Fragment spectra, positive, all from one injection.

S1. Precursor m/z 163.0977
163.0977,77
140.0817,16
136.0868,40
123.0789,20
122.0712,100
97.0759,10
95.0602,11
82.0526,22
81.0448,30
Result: Composition C8H11N4+; not identified further. Retention time: 6.5 min.
Peak assignments: 81.0448 C4H5N2+; 95.0602 C5H7N2+; 97.0759 C5H9N2+; 122.0712 C6H8N3+; 123.0789 C6H9N3+•; 136.0868 C7H10N3+; 163.0977 C8H11N4+ precursor

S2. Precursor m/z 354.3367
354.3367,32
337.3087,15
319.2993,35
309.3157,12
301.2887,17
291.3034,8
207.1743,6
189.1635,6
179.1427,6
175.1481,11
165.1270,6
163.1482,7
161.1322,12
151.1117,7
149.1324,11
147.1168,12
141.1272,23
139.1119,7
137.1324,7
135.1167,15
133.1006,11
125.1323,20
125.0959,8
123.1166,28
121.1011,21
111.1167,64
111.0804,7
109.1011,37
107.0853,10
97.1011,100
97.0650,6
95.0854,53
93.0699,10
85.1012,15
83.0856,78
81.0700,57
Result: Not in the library, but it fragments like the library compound (NCCCCCCCCCCCCCCCC(=O)C1CCCCC1) offset by +15.9949 = +O. Formula C22H43NO2, [M+H]+. The link is tentative. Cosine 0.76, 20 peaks. Retention time: 6.5 min.
Peak assignments: 81.0700 C6H9+; 83.0856 C6H11+; 85.1012 C6H13+; 93.0699 C7H9+; 95.0854 C7H11+; 97.0650 C6H9O+; 97.1011 C7H13+; 107.0853 C8H11+; 109.1011 C8H13+; 111.0804 C7H11O+; 111.1167 C8H15+; 121.1011 C9H13+; 123.1166 C9H15+; 125.0959 C8H13O+; 125.1323 C9H17+; 135.1167 C10H15+; 139.1119 C9H15O+; 141.1272 C9H17O+; 149.1324 C11H17+; 151.1117 C10H15O+; 163.1482 C12H19+; 165.1270 C11H17O+; 179.1427 C12H19O+; 319.2993 C22H39O+; 337.3087 C22H41O2+; 354.3367 C22H44NO2+ precursor

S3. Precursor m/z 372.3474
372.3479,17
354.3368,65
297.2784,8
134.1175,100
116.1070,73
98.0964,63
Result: C22H46NO3+; most likely C22H45NO3 as [M+H]+. No structure assigned. Likely class: Fatty Acyls. Retention time: 6.5 min.
Peak assignments: 98.0964 C6H12N+; 116.1070 C6H14NO+; 134.1175 C6H16NO2+; 297.2784 C19H37O2+; 354.3368 C22H44NO2+; 372.3479 C22H46NO3+ precursor
Candidates for C22H45NO3 [M+H]+, with the chance of each: N,N-bis(2-hydroxypropyl)hexadecanamide, CCCCCCCCCCCCCCCC(=O)N(CC(C)O)CC(C)O, p=47%; other, p=53%

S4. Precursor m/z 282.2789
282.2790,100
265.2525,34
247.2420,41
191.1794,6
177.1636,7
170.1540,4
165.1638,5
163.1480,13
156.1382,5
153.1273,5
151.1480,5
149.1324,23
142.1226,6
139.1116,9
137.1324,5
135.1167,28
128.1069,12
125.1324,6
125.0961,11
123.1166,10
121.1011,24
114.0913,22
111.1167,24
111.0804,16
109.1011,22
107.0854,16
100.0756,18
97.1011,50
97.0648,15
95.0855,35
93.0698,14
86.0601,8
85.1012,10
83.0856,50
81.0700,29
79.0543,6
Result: Composition C18H36NO+; not identified further. Likely class: Fatty Acyls. Possibly formed in the source. Retention time: 6.6 min.
Peak assignments: 79.0543 C6H7+; 81.0700 C6H9+; 83.0856 C6H11+; 85.1012 C6H13+; 86.0601 C4H8NO+; 93.0698 C7H9+; 95.0855 C7H11+; 97.0648 C6H9O+; 97.1011 C7H13+; 100.0756 C5H10NO+; 107.0854 C8H11+; 109.1011 C8H13+; 111.0804 C7H11O+; 111.1167 C8H15+; 114.0913 C6H12NO+; 121.1011 C9H13+; 123.1166 C9H15+; 125.0961 C8H13O+; 125.1324 C9H17+; 128.1069 C7H14NO+; 135.1167 C10H15+; 137.1324 C10H17+; 139.1116 C9H15O+; 142.1226 C8H16NO+; 149.1324 C11H17+; 151.1480 C11H19+; 153.1273 C10H17O+; 156.1382 C9H18NO+; 165.1638 C12H21+; 170.1540 C10H20NO+; 247.2420 C18H31+; 265.2525 C18H33O+; 282.2790 C18H36NO+ precursor

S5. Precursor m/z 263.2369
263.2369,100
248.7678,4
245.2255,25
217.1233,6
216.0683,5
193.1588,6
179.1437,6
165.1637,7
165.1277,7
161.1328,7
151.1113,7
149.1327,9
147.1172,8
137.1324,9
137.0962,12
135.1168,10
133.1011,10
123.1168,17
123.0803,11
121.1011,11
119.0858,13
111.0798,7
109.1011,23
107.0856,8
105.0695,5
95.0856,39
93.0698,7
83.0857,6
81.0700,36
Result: Composition C18H31O+; not identified further. Retention time: 6.6 min.
Peak assignments: 81.0700 C6H9+; 83.0857 C6H11+; 93.0698 C7H9+; 95.0856 C7H11+; 105.0695 C8H9+; 107.0856 C8H11+; 109.1011 C8H13+; 111.0798 C7H11O+; 119.0858 C9H11+; 121.1011 C9H13+; 123.0803 C8H11O+; 123.1168 C9H15+; 133.1011 C10H13+; 135.1168 C10H15+; 137.0962 C9H13O+; 137.1324 C10H17+; 147.1172 C11H15+; 149.1327 C11H17+; 151.1113 C10H15O+; 161.1328 C12H17+; 165.1277 C11H17O+; 165.1637 C12H21+; 179.1437 C12H19O+; 193.1588 C13H21O+; 245.2255 C18H29+; 263.2369 C18H31O+ precursor

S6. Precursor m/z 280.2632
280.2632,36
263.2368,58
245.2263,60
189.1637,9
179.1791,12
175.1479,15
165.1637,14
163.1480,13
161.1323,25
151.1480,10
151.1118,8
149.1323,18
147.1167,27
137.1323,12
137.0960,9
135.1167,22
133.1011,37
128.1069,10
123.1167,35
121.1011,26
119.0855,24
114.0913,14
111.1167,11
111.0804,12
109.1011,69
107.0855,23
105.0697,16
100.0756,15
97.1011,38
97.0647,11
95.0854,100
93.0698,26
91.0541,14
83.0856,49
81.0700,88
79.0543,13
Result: Composition C18H34NO+; not identified further. Retention time: 6.6 min.
Peak assignments: 79.0543 C6H7+; 81.0700 C6H9+; 83.0856 C6H11+; 91.0541 C7H7+; 93.0698 C7H9+; 95.0854 C7H11+; 97.0647 C6H9O+; 97.1011 C7H13+; 100.0756 C5H10NO+; 105.0697 C8H9+; 107.0855 C8H11+; 109.1011 C8H13+; 111.0804 C7H11O+; 111.1167 C8H15+; 114.0913 C6H12NO+; 119.0855 C9H11+; 121.1011 C9H13+; 123.1167 C9H15+; 128.1069 C7H14NO+; 133.1011 C10H13+; 135.1167 C10H15+; 137.0960 C9H13O+; 137.1323 C10H17+; 147.1167 C11H15+; 149.1323 C11H17+; 151.1118 C10H15O+; 151.1480 C11H19+; 163.1480 C12H19+; 165.1637 C12H21+; 179.1791 C13H23+; 245.2263 C18H29+; 263.2368 C18H31O+; 280.2632 C18H34NO+ precursor

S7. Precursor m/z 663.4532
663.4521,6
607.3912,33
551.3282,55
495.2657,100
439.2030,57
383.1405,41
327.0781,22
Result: C42H63O4P, seen as [M+H]+. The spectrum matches Tris(2,4-di-tert-butylphenyl)phosphate, CC(C)(C)c1ccc(OP(=O)(Oc2ccc(C(C)(C)C)cc2C(C)(C)C)Oc2ccc(C(C)(C)C)cc2C(C)(C)C)c(C(C)(C)C)c1 (MSI level 2). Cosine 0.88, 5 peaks. Retention time: 6.6 min.
Peak assignments: 383.1405 C22H24O4P+; 439.2030 C26H32O4P+; 495.2657 C30H40O4P+; 551.3282 C34H48O4P+; 607.3912 C38H56O4P+; 663.4521 C42H64O4P+ precursor

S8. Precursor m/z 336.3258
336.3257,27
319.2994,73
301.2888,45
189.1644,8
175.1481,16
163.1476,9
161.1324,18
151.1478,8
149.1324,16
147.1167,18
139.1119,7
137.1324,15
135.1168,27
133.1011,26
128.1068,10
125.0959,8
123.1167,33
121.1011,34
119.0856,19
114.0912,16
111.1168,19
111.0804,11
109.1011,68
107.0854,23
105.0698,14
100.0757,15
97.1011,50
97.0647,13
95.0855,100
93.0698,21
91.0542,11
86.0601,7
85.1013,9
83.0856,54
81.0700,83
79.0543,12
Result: C22H42NO+; most likely C22H41NO as [M+H]+. No structure assigned. Retention time: 6.6 min.
Peak assignments: 79.0543 C6H7+; 81.0700 C6H9+; 83.0856 C6H11+; 85.1013 C6H13+; 86.0601 C4H8NO+; 91.0542 C7H7+; 93.0698 C7H9+; 95.0855 C7H11+; 97.0647 C6H9O+; 97.1011 C7H13+; 100.0757 C5H10NO+; 105.0698 C8H9+; 107.0854 C8H11+; 109.1011 C8H13+; 111.0804 C7H11O+; 111.1168 C8H15+; 114.0912 C6H12NO+; 119.0856 C9H11+; 121.1011 C9H13+; 123.1167 C9H15+; 125.0959 C8H13O+; 128.1068 C7H14NO+; 133.1011 C10H13+; 135.1168 C10H15+; 137.1324 C10H17+; 139.1119 C9H15O+; 147.1167 C11H15+; 149.1324 C11H17+; 151.1478 C11H19+; 161.1324 C12H17+; 163.1476 C12H19+; 175.1481 C13H19+; 301.2888 C22H37+; 319.2994 C22H39O+; 336.3257 C22H42NO+ precursor

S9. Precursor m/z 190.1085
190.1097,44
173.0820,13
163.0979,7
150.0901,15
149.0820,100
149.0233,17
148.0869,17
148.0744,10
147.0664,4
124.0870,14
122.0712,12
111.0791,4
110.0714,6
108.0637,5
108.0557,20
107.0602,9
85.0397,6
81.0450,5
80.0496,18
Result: Composition C9H12N5+; not identified further. Retention time: 6.6 min.
Peak assignments: 80.0496 C5H6N+; 81.0450 C4H5N2+; 107.0602 C6H7N2+; 108.0557 C5H6N3+; 110.0714 C5H8N3+; 122.0712 C6H8N3+; 124.0870 C6H10N3+; 147.0664 C7H7N4+; 148.0869 C8H10N3+; 149.0820 C7H9N4+; 150.0901 C7H10N4+•; 163.0979 C8H11N4+; 173.0820 C9H9N4+; 190.1097 C9H12N5+ precursor

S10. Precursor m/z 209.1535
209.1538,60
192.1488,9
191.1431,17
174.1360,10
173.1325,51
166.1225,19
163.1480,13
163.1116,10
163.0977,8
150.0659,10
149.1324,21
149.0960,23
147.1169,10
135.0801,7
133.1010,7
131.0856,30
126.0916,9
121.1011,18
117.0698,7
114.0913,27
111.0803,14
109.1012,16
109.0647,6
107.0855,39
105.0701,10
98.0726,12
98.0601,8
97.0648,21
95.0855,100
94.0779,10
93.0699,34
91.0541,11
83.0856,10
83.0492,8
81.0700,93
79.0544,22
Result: Composition C13H21O2+; not identified further. Retention time: 6.7 min.
Peak assignments: 79.0544 C6H7+; 81.0700 C6H9+; 83.0492 C5H7O+; 83.0856 C6H11+; 91.0541 C7H7+; 93.0699 C7H9+; 95.0855 C7H11+; 97.0648 C6H9O+; 105.0701 C8H9+; 107.0855 C8H11+; 109.0647 C7H9O+; 109.1012 C8H13+; 111.0803 C7H11O+; 121.1011 C9H13+; 131.0856 C10H11+; 133.1010 C10H13+; 135.0801 C9H11O+; 147.1169 C11H15+; 149.0960 C10H13O+; 149.1324 C11H17+; 163.1116 C11H15O+; 163.1480 C12H19+; 173.1325 C13H17+; 191.1431 C13H19O+; 209.1538 C13H21O2+ precursor

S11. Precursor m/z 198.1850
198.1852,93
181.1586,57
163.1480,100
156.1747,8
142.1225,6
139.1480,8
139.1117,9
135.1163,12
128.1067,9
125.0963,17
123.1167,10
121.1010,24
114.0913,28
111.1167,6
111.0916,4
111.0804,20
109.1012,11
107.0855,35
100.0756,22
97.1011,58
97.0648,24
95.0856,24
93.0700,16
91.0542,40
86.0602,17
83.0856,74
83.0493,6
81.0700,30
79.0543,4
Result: Composition C12H24NO+; not identified further. Retention time: 6.7 min.
Peak assignments: 79.0543 C6H7+; 81.0700 C6H9+; 83.0493 C5H7O+; 83.0856 C6H11+; 86.0602 C4H8NO+; 91.0542 C7H7+; 93.0700 C7H9+; 95.0856 C7H11+; 97.0648 C6H9O+; 97.1011 C7H13+; 100.0756 C5H10NO+; 107.0855 C8H11+; 109.1012 C8H13+; 111.0804 C7H11O+; 111.1167 C8H15+; 114.0913 C6H12NO+; 121.1010 C9H13+; 123.1167 C9H15+; 125.0963 C8H13O+; 128.1067 C7H14NO+; 135.1163 C10H15+; 139.1117 C9H15O+; 139.1480 C10H19+; 142.1225 C8H16NO+; 156.1747 C10H22N+; 163.1480 C12H19+; 181.1586 C12H21O+; 198.1852 C12H24NO+ precursor

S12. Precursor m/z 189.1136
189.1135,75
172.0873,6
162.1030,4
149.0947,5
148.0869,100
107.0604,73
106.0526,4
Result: Composition C10H13N4+; not identified further. Retention time: 7.0 min.
Peak assignments: 107.0604 C6H7N2+; 148.0869 C8H10N3+; 162.1030 C9H12N3+; 172.0873 C10H10N3+; 189.1135 C10H13N4+ precursor

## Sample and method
Source given for the study: environmental samples
Instrument: Q Exactive
Method: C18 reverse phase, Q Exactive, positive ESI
Extract: solid phase extraction (PPL), methanol
Material: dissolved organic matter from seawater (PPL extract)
Dataset: Lab ETNP 2017 and 2018
Keywords: DOM, marine metabolomes
